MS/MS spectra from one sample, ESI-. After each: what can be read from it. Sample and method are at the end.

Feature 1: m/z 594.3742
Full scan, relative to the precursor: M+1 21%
- 131.0329(6%)
- 196.0358(5%) = C5H11NO5P-
- 224.0659(9%)
- 242.0789(4%) = C7H17NO6P-
- 264.0104(4%)
- 283.2613(4%)
- 309.2777(100%) = C20H37O2-
- 458.1919(3%)
- 480.3090(4%)
- 534.3527(93%) = C27H53NO7P- (C2H4O2 lost)
- 548.2827(13%)
Call: Lipid: LPC 20:1 (C28H56NO7P, [M+HCOO]-). Double-bond position and branching are not determined. Elutes at 3.0 min. CE 25.

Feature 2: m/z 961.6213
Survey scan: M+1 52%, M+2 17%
- 196.0360(7%) = C5H11NO5P-
- 283.2621(82%) = C18H35O2-
- 480.3063(100%) = C23H47NO7P-
Call: Composition C46H95N2O14P2-; not identified further. Class: Glycerophospholipids. Elutes at 3.1 min. CE 25.

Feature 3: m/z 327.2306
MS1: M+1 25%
- 76.0872(2%)
- 102.9468(4%)
- 109.0235(1%)
- 110.9303(2%)
- 121.1007(2%)
- 135.1159(3%)
- 146.9369(8%)
- 161.1317(2%)
- 163.1470(2%)
- 172.9251(1%)
- 175.1464(2%)
- 177.1633(3%) = C13H21-
- 181.8870(1%)
- 190.9266(6%)
- 191.1781(2%)
- 229.1939(13%) = C17H25- (C5H6O2 lost)
- 249.1838(4%) = C16H25O2- (C6H6 lost)
- 283.2411(67%) = C21H31- (CO2 lost)
- 309.2195(2%)
- 327.2307(100%) = C22H31O2- (precursor)
Call: Lipid FA 22:6 (C22H32O2, [M-H]-); chains and positions are not fixed. Elutes at 3.1 min. CE 25.

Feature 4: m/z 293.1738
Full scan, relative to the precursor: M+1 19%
- 220.1452(21%) = C14H20O2-•
- 221.1527(70%) = C14H21O2- (C3H4O2 lost)
- 221.1781(2%)
- 236.0756(3%)
- 236.1034(100%) = C13H16O4-•
- 293.1760(43%) = C17H25O4- (precursor)
Call: Composition C17H25O4-; not identified further. Elutes at 3.2 min. CE 25.

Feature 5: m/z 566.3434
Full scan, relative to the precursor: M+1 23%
- 215.9221(29%)
- 260.9309(30%)
- 278.9400(27%)
- 281.2464(100%) = C18H33O2-
- 401.0368(25%)
- 506.3200(79%) = C25H49NO7P- (C2H4O2 lost)
Call: LPC 18:1, C26H52NO7P, [M+HCOO]-; lysophosphatidylcholine by its class-specific fragments. Double-bond position and branching are not determined. Elutes at 3.3 min. CE 25.

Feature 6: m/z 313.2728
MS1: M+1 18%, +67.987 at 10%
- 75.0071(6%)
- 255.2310(100%) = C16H31O2- (C3H6O lost)
- 299.2203(3%)
- 313.2731(42%) = C19H37O3- (precursor)
Call: Ion C19H37O3-, likely [M-H]- of C19H38O3; structure open. Elutes at 3.6 min. CE 25.

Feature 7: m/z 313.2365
- 75.0070(8%)
- 174.9535(2%)
- 176.9588(2%)
- 255.2309(100%) = C16H31O2- (C2H2O2 lost)
- 269.2093(3%)
- 299.2196(3%)
- 313.2354(29%) = C18H33O4- (precursor)
Call: Ion C18H33O4-, likely [M-H]- of C18H34O4; structure open. Elutes at 3.7 min. CE 25.

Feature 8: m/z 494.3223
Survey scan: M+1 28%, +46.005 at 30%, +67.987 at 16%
- 196.0362(9%) = C5H11NO5P-
- 214.0464(2%)
- 297.2777(100%) = C19H37O2-
- 494.3216(39%) = C24H49NO7P- (precursor)
Call: LPE 19:0, C24H50NO7P, [M-H]-; lysophosphatidylethanolamine by its class-specific fragments. Branching and the place of the chain on the backbone are not determined. Elutes at 3.7 min. CE 25.

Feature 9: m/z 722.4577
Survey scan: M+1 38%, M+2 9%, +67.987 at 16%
- 168.0413(3%)
- 171.1008(100%) = C9H15O3-
- 174.9533(2%)
- 185.1161(4%)
- 224.0661(2%)
- 283.2624(38%) = C18H35O2-
- 304.9114(2%)
- 508.3430(8%)
- 662.4362(51%) = C34H65NO9P- (C2H4O2 lost)
Call: Ion C36H69NO11P-, likely [M+HCOO]- of C35H68NO9P; structure open. Class: Glycerophospholipids. Elutes at 3.8 min. CE 25.

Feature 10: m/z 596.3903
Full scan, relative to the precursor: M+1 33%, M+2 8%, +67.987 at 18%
- 120.8788(2%)
- 180.9118(3%)
- 224.0674(9%) = C7H15NO5P-
- 242.0770(3%)
- 311.2934(95%) = C20H39O2-
- 436.4142(3%)
- 466.3039(17%)
- 536.2741(5%)
- 536.3685(100%) = C27H55NO7P- (C2H4O2 lost)
Call: Lipid: LPC 20:0 (C28H58NO7P, [M+HCOO]-). Elutes at 4.3 min. CE 25.

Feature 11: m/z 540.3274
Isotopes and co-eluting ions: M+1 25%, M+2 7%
- 165.8751(8%)
- 238.1684(9%)
- 255.2303(87%) = C16H31O2-
- 480.3065(100%) = C23H47NO7P- (C2H4O2 lost)
Call: Composition C25H51NO9P-; not identified further. Class: Glycerophospholipids. Elutes at 4.3 min. CE 25.

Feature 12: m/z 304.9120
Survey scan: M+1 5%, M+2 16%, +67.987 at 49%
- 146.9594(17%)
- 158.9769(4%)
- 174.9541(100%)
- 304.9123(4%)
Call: No confident match or formula. Elutes at 4.4 min. CE 25.

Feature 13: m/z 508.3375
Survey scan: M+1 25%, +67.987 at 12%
- 196.0359(9%) = C5H11NO5P-
- 214.0463(3%)
- 283.2622(8%) = C18H35O2-
- 311.2934(100%) = C20H39O2-
- 508.3375(44%) = C25H51NO7P- (precursor)
Call: Lipid: LPE 20:0 (C25H52NO7P, [M-H]-). Elutes at 4.6 min. CE 25.

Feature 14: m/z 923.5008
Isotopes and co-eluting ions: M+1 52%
- 78.9572(15%)
- 152.9939(100%) = C3H6O5P-
- 171.0056(4%) = C3H8O6P-
- 279.2308(9%) = C18H31O2-
- 433.2331(68%)
- 482.4028(2%)
- 489.2588(6%) = C24H42O8P-
- 507.2677(3%) = C24H44O9P-
- 569.2266(4%)
- 923.4996(27%) = C45H81O15P2- (precursor)
Call: Lipid *OCC(O)COP(=O)(O)OCC(O)COP(=O)(O)OCC(O)CO* with * = 2 chains, 36:4 in total (C45H82O15P2, [M-H]-), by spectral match. Elutes at 5.3 min. CE 25.

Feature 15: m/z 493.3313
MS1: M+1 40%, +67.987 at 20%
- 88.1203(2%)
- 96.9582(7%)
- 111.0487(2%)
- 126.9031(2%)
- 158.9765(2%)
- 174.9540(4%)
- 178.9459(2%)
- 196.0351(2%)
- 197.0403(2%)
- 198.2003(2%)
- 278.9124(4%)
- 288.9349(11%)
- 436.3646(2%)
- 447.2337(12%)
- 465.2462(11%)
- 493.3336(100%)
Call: No confident match or formula. Elutes at 5.3 min. CE 25.

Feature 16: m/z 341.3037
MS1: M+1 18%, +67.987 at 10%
- 75.0071(4%)
- 268.8510(2%)
- 283.2261(4%)
- 283.2622(100%) = C18H35O2- (C3H6O lost)
- 297.2411(19%) = C18H33O3- (C3H8 lost)
- 313.2368(2%)
- 327.2540(2%)
- 341.3042(43%) = C21H41O3- (precursor)
Call: Ion C21H41O3-, likely [M-H]- of C21H42O3; structure open. Elutes at 5.3 min. CE 25.
Candidates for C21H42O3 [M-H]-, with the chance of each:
- Propylene glycol monostearate, CCCCCCCCCCCCCCCCCC(=O)OCC(C)O, p=30%
- 3-hydroxypropyl octadecanoate, CCCCCCCCCCCCCCCCCC(=O)OCCCO, p=4%
- none of these, p=66%

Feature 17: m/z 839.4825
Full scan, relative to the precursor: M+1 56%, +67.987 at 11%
- 110.9122(5%)
- 112.9840(6%)
- 194.9838(5%)
- 221.9625(6%)
- 257.2254(19%) = C19H29-
- 283.2413(25%) = C21H31-
- 284.0178(7%)
- 301.2148(100%) = C20H29O2-
- 327.2305(69%) = C22H31O2-
- 418.0944(5%)
- 839.4782(31%) = C48H72O10P- (precursor)
Call: Ion formula probably C48H72O10P-. Elutes at 5.4 min. CE 25.

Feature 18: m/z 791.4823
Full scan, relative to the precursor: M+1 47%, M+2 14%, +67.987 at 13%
- 100.0008(3%)
- 152.9946(3%)
- 205.8896(3%)
- 253.2153(100%) = C16H29O2-
- 253.2455(4%)
- 277.2155(9%) = C18H29O2-
- 279.2310(5%) = C18H31O2-
- 283.2424(18%)
- 301.2152(4%)
- 303.2311(11%) = C20H31O2-
- 304.9122(4%)
- 327.2308(51%) = C22H31O2-
- 481.2519(3%)
- 791.4798(40%) = C44H72O10P- (precursor)
Call: Lipid: PG 16:1_22:6 (C44H73O10P, [M-H]-). Elutes at 6.0 min. CE 25.

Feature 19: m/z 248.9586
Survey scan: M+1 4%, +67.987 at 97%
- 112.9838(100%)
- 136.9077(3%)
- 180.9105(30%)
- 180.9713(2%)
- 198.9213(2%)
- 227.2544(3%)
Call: Unassigned. Elutes at 6.2 min. CE 25.

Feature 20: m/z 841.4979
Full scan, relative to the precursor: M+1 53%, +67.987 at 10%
- 152.9940(4%)
- 229.1944(4%)
- 259.2413(5%) = C19H31-
- 283.2410(22%) = C21H31-
- 303.2307(100%) = C20H31O2-
- 327.2305(56%) = C22H31O2-
- 841.4983(34%) = C48H74O10P- (precursor)
Call: Fragments are those of a phosphatidylglycerol (or its isomer BMP). Mass fits PG 20:4_22:6, C48H75O10P, as [M-H]-. Elutes at 6.2 min. CE 25.

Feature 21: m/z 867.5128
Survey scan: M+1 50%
- 152.9938(3%)
- 229.1952(4%) = C17H25-
- 283.2406(27%) = C21H31-
- 285.2568(6%) = C21H33-
- 327.2307(68%) = C22H31O2-
- 329.2012(3%)
- 329.2462(100%) = C22H33O2-
- 329.2915(3%)
- 867.5128(32%) = C50H76O10P- (precursor)
Call: Level 3: PG 22:5_22:6 | C50H77O10P | [M-H]-. Double-bond positions are not determined. Elutes at 6.3 min. CE 25.

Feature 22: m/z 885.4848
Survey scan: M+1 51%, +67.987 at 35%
- 152.9938(3%)
- 229.1951(3%)
- 279.2308(100%) = C18H31O2-
- 283.2410(23%) = C21H31-
- 327.2307(60%) = C22H31O2-
- 817.4969(67%) = C46H74O10P- (CHNaO2 lost)
Call: Ion formula probably C47H75NaO12P-. Elutes at 6.3 min. CE 25.

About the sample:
MS platform: Thermo Q Exactive Plus Orbitrap
Study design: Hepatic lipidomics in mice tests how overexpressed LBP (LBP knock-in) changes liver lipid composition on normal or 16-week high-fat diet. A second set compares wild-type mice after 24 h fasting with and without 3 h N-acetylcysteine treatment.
Run details: method: negative mode, reversed phase C18; run type: pooled QC; chromatography: Reversed phase; ACQUITY UPLC CSH C18 (100 x 2.1mm,1.7um); material: Liver
Title: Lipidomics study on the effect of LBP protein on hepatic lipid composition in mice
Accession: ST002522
